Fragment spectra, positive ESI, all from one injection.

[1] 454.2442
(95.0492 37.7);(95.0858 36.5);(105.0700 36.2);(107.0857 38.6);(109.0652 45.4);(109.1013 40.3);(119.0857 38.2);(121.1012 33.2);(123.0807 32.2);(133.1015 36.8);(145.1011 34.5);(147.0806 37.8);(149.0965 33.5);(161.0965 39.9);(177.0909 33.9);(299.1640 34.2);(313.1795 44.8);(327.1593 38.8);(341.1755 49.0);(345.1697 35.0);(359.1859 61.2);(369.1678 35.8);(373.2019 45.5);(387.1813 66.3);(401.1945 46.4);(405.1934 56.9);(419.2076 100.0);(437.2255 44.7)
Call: C23H36NO8+; most likely C23H32O8 as [M+NH4]+. No structure assigned. Likely class: Prenol lipids. Confidence 0.95. Eluted at 8.2 min.
Assigned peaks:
- 95.0492 C6H7O+
- 95.0858 C7H11+
- 105.0700 C8H9+
- 107.0857 C8H11+
- 109.0652 C7H9O+
- 109.1013 C8H13+
- 119.0857 C9H11+
- 121.1012 C9H13+
- 123.0807 C8H11O+
- 133.1015 C10H13+
- 145.1011 C11H13+
- 147.0806 C10H11O+
- 149.0965 C10H13O+
- 161.0965 C11H13O+
- 177.0909 C11H13O2+
- 313.1795 C20H25O3+
- 327.1593 C20H23O4+
- 341.1755 C21H25O4+
- 345.1697 C20H25O5+
- 359.1859 C21H27O5+ loss of C2H9NO3
- 373.2019 C22H29O5+ loss of CH7NO3
- 387.1813 C22H27O6+ loss of CH9NO2
- 419.2076 C23H31O7+ loss of H2O + NH3

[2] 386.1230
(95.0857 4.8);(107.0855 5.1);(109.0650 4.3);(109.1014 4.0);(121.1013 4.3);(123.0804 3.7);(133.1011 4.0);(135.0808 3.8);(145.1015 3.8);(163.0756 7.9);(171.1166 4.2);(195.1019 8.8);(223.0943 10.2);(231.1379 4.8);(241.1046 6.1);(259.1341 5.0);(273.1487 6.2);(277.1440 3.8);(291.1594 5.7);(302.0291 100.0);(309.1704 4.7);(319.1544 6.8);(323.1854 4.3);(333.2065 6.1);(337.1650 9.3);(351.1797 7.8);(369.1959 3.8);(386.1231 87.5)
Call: Unknown. Eluted at 8.3 min.

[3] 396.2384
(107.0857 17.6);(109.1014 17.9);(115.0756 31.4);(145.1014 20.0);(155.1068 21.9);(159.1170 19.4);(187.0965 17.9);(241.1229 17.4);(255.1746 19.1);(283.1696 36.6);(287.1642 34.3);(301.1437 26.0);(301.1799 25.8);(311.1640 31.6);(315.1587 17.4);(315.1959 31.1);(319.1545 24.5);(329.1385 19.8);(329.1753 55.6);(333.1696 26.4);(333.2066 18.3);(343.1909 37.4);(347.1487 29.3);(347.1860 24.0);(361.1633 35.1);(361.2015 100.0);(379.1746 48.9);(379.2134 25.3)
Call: C21H34NO6+; most likely C21H30O6 as [M+NH4]+. No structure assigned. Confidence 0.95. Eluted at 8.3 min.
Assigned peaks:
- 107.0857 C8H11+
- 109.1014 C8H13+
- 115.0756 C6H11O2+
- 145.1014 C11H13+
- 155.1068 C9H15O2+
- 159.1170 C12H15+
- 187.0965 C9H15O4+
- 255.1746 C18H23O+
- 283.1696 C19H23O2+
- 287.1642 C18H23O3+
- 301.1437 C18H21O4+ loss of C3H13NO2
- 301.1799 C19H25O3+ loss of C2H9NO3
- 311.1640 C20H23O3+ loss of CH11NO3
- 315.1587 C19H23O4+ loss of C2H11NO2
- 315.1959 C20H27O3+ loss of CH7NO3
- 319.1545 C18H23O5+ loss of C3H11NO
- 329.1753 C20H25O4+ loss of CH9NO2
- 333.1696 C19H25O5+ loss of C2H9NO
- 333.2066 C20H29O4+ loss of CH5NO2
- 343.1909 C21H27O4+ loss of 2 H2O + NH3
- 347.1860 C20H27O5+ loss of CH7NO
- 361.2015 C21H29O5+ loss of H2O + NH3

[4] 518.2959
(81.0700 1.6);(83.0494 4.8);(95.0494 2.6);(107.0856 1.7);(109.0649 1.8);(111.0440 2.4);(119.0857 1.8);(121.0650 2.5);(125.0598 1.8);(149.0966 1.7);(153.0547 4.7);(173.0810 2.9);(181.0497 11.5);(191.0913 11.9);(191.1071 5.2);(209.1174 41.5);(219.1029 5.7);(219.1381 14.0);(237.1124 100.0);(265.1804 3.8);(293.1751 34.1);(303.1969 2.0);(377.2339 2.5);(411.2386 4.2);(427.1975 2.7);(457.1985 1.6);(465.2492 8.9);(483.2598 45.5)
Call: C25H44NO10+; most likely C25H40O10 as [M+NH4]+. No structure assigned. Confidence 0.90. Eluted at 8.3 min.
Assigned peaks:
- 83.0494 C5H7O+
- 153.0547 C8H9O3+
- 181.0497 C9H9O4+
- 191.0913 C8H15O5+
- 191.1071 C12H15O2+
- 209.1174 C12H17O3+
- 219.1381 C14H19O2+
- 237.1124 C13H17O4+
- 293.1751 C17H25O4+
- 411.2386 C22H35O7+
- 465.2492 C25H37O8+ loss of 2 H2O + NH3
- 483.2598 C25H39O9+ loss of H2O + NH3

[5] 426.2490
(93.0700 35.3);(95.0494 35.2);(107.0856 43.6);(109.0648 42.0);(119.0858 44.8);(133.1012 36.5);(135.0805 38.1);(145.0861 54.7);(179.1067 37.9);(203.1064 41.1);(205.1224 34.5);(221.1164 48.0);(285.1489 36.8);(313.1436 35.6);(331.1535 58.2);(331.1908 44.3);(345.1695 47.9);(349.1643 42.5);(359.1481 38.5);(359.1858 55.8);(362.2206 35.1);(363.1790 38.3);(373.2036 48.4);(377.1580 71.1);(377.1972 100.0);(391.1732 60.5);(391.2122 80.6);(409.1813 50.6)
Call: C22H36NO7+; most likely C22H32O7 as [M+NH4]+. No structure assigned. Confidence 0.97. Eluted at 8.3 min.
Assigned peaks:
- 93.0700 C7H9+
- 95.0494 C6H7O+
- 107.0856 C8H11+
- 109.0648 C7H9O+
- 119.0858 C9H11+
- 133.1012 C10H13+
- 135.0805 C9H11O+
- 145.0861 C7H13O3+
- 179.1067 C11H15O2+
- 203.1064 C13H15O2+
- 205.1224 C13H17O2+
- 221.1164 C13H17O3+
- 313.1436 C19H21O4+
- 331.1535 C19H23O5+ loss of C3H13NO2
- 331.1908 C20H27O4+ loss of C2H9NO3
- 345.1695 C20H25O5+ loss of C2H11NO2
- 349.1643 C19H25O6+ loss of C3H11NO
- 359.1858 C21H27O5+ loss of CH9NO2
- 377.1972 C21H29O6+ loss of CH7NO
- 391.2122 C22H31O6+ loss of H2O + NH3

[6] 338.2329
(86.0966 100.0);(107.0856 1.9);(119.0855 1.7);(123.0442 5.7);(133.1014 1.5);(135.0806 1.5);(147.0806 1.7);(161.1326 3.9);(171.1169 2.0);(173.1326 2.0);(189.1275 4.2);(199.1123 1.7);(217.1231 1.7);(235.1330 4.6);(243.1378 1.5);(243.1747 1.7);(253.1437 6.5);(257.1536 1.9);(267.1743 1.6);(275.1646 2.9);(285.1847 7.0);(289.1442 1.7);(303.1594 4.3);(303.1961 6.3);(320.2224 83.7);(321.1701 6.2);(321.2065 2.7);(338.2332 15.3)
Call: C19H32NO4+; most likely C19H31NO4 as [M+H]+. No structure assigned. Confidence 0.83. Eluted at 8.3 min.
Assigned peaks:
- 86.0966 C5H12N+
- 123.0442 C7H7O2+
- 189.1275 C13H17O+
- 235.1330 C14H19O3+
- 253.1437 C14H21O4+ loss of C5H11N
- 285.1847 C19H25O2+ loss of 2 H2O + NH3
- 303.1961 C19H27O3+ loss of H2O + NH3
- 320.2224 C19H30NO3+ loss of H2O
- 338.2332 C19H32NO4+ precursor

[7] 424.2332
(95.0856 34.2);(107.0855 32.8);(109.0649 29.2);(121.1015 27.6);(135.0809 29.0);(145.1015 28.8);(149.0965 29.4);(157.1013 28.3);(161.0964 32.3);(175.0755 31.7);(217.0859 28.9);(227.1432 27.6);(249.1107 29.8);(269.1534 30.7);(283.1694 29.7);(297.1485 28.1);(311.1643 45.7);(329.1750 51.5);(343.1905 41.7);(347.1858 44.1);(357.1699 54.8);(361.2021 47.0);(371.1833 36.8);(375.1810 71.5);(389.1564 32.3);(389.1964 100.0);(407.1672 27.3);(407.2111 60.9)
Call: C22H34NO7+; most likely C22H30O7 as [M+NH4]+. No structure assigned. Confidence 0.97. Eluted at 8.3 min.
Assigned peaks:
- 95.0856 C7H11+
- 107.0855 C8H11+
- 109.0649 C7H9O+
- 121.1015 C9H13+
- 135.0809 C9H11O+
- 145.1015 C11H13+
- 149.0965 C10H13O+
- 157.1013 C12H13+
- 161.0964 C11H13O+
- 175.0755 C11H11O2+
- 217.0859 C13H13O3+
- 227.1432 C16H19O+
- 283.1694 C19H23O2+
- 297.1485 C19H21O3+
- 311.1643 C20H23O3+
- 329.1750 C20H25O4+ loss of C2H9NO3
- 343.1905 C21H27O4+ loss of CH7NO3
- 347.1858 C20H27O5+ loss of C2H7NO2
- 357.1699 C21H25O5+ loss of CH9NO2
- 361.2021 C21H29O5+ loss of CH5NO2
- 375.1810 C21H27O6+ loss of CH7NO
- 389.1964 C22H29O6+ loss of H2O + NH3

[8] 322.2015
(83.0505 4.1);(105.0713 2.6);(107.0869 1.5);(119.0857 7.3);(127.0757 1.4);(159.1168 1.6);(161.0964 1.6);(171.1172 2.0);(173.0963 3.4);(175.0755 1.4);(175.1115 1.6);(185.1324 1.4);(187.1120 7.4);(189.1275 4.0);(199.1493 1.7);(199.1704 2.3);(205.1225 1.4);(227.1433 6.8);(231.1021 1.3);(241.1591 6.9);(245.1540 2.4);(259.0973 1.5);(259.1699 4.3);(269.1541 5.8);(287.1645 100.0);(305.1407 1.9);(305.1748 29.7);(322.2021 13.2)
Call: Level 3: related to the [M+NH4]+ ion of Psilostachyin B, C=C1C(=O)OC2C1CCC(C)=C1CCC(=O)OC12C, with +C3H6 (+42.0470 Da). 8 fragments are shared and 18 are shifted. That gives C18H24O4 ([M+NH4]+). The formula is firmer than the structure. Eluted at 8.4 min.
Assigned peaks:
- 119.0857 C9H11+
- 159.1168 C12H15+
- 161.0964 C11H13O+
- 171.1172 C13H15+
- 175.0755 C11H11O2+
- 175.1115 C12H15O+
- 185.1324 C14H17+
- 187.1120 C13H15O+
- 189.1275 C13H17O+
- 199.1493 C15H19+
- 227.1433 C16H19O+ loss of C2H9NO3
- 241.1591 C17H21O+ loss of CH7NO3
- 245.1540 C16H21O2+ loss of C2H7NO2
- 259.1699 C17H23O2+ loss of CH5NO2
- 269.1541 C18H21O2+ loss of 2 H2O + NH3
- 287.1645 C18H23O3+ loss of H2O + NH3
- 305.1748 C18H25O4+ loss of NH3
- 322.2021 C18H28NO4+ precursor

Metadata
Source given for the study: Ocean Environmental Samples
Acquired on: Q Exactive
Method: Q Exactive LC-MS
Title: 220420 PlumesBlooms EnvMetabOrbi
Repository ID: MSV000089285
